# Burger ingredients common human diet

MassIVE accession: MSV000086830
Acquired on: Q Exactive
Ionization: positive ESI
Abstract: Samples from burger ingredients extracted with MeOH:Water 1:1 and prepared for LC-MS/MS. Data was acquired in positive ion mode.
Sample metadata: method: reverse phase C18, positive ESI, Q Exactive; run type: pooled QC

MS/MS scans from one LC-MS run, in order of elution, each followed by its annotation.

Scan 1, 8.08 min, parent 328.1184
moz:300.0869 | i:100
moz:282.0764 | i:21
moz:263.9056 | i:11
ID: C18H18NO5+; most likely C18H17NO5 as [M+H]+. No structure assigned.
Peak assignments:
- m/z 282.0764 C16H12NO4+ (loss of C2H6O)
- m/z 300.0869 C16H14NO5+ (loss of C2H4)

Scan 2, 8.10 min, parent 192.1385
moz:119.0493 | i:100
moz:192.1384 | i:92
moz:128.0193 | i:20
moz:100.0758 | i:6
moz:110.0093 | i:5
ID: Ion formula C12H18NO+; adduct and structure open. Likely class: Benzene and substituted derivatives.
Peak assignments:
- m/z 100.0758 C5H10NO+ (loss of C7H8)
- m/z 119.0493 C8H7O+ (loss of C4H11N)
- m/z 192.1384 C12H18NO+ precursor

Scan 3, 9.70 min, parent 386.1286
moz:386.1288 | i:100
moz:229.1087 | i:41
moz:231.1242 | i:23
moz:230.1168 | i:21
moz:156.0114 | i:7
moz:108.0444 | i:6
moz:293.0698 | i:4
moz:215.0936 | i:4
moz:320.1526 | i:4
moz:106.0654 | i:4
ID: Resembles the [M+H]+ spectrum of Sulfapyrazole (Cc1cc(NS(=O)(=O)c2ccc(N)cc2)n(-c2ccccc2)n1, m/z 329.1067); the precursor differs by +C2H3NO. Likely C18H19N5O3S, observed as [M+H]+. Treat the relationship as a lead only.
Peak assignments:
- m/z 106.0654 C7H8N+
- m/z 108.0444 C6H6NO+
- m/z 156.0114 C6H6NO2S+
- m/z 215.0936 C11H11N4O+
- m/z 229.1087 C12H13N4O+
- m/z 230.1168 C12H14N4O+•
- m/z 231.1242 C12H15N4O+
- m/z 293.0698 C12H13N4O3S+ (loss of C6H7N)
- m/z 386.1288 C18H20N5O3S+ precursor

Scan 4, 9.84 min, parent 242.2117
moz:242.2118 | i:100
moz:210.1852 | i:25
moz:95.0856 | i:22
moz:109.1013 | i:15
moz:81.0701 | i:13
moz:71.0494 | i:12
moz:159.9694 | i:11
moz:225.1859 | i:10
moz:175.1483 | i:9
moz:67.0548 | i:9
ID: Ion formula C14H28NO2+; adduct and structure open.
Peak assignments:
- m/z 67.0548 C5H7+
- m/z 71.0494 C4H7O+
- m/z 81.0701 C6H9+
- m/z 95.0856 C7H11+
- m/z 109.1013 C8H13+
- m/z 175.1483 C13H19+ (loss of CH9NO2)
- m/z 210.1852 C13H24NO+ (loss of CH4O)
- m/z 225.1859 C14H25O2+ (loss of NH3)
- m/z 242.2118 C14H28NO2+ precursor

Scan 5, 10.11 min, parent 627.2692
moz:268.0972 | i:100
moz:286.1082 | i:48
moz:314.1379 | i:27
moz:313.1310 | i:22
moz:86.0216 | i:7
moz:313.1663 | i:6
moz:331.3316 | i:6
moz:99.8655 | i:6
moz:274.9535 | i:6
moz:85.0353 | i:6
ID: Ion formula C36H39N2O8+; adduct and structure open. Likely class: Coumarins and derivatives.
Peak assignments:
- m/z 268.0972 C16H14NO3+
- m/z 286.1082 C16H16NO4+
- m/z 313.1310 C18H19NO4+•
Possible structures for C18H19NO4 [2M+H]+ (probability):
- Coumarin 314, CCOC(=O)c1cc2cc3c4c(c2oc1=O)CCCN4CCC3 30%
- other 70%
